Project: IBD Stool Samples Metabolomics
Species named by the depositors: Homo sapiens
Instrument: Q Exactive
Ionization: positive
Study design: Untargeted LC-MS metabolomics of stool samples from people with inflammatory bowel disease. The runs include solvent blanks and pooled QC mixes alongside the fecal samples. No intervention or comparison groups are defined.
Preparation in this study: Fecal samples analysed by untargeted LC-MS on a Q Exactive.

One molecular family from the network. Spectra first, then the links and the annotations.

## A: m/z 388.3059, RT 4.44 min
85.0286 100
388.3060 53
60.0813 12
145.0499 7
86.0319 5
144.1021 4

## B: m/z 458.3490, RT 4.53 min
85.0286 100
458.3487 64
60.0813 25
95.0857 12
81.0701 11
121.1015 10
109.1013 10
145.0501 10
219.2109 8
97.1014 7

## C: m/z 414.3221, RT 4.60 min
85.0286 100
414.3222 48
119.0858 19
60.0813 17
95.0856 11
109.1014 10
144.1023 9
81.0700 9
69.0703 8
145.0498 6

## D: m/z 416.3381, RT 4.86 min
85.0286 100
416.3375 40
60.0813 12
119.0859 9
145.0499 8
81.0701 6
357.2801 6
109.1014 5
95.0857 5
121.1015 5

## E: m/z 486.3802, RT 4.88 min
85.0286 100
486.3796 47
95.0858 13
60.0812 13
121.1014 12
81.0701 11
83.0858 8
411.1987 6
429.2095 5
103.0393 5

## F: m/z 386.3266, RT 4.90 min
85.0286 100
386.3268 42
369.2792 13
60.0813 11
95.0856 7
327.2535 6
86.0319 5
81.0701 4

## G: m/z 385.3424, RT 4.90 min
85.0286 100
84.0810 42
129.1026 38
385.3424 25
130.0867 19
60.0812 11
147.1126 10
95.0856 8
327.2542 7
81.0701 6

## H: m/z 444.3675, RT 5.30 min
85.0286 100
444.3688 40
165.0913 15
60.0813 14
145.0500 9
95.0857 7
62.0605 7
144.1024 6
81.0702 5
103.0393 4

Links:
A to D: +28.0322, +C2H4
F to A: +1.9793, +O -CH2
A to E: +98.0743, +C6H10O
A to H: +56.0616, +C4H8
A to C: +26.0161, +C2H2
A to B: +70.0431, +C4H6O
G to F: +0.9841, +O -HN

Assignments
A: Fragments: 145.0499 C6H9O4+, 85.0286 C4H5O2+, 60.0813 C3H10N+. Level 3: CAR 14:0;O | C21H41NO5 | [M+H]+.
D: acylcarnitine; CAR 16:0;O; C23H45NO5; [M+H]+. The places of the oxygens and of any double bond are not determined.
F: Lipid: CAR 15:0 (C22H43NO4, [M+H]+).
E: Main product ions: 121.1014 C9H13+, 95.0858 C7H11+, 85.0286 C4H5O2+, 83.0858 C6H11+, 81.0701 C6H9+, 60.0812 C3H10N+. acylcarnitine; CAR 20:1;O2; C27H51NO6; [M+H]+. Only the carbons, unsaturation and extra oxygens of the chain are known.
H: [M+H]+ of CAR 18:0;O, C25H49NO5 (rule-based lipid annotation).
C: CAR 16:1;O, C23H43NO5, [M+H]+; acylcarnitine by its class-specific fragments.
B: Peaks explained: 95.0857 C7H11+, 85.0286 C4H5O2+, 81.0701 C6H9+, 60.0813 C3H10N+. Level 3: CAR 18:1;O2 | C25H47NO6 | [M+H]+.
G: Composition C22H45N2O3+; not identified further. Likely class: Carboxylic acids and derivatives.
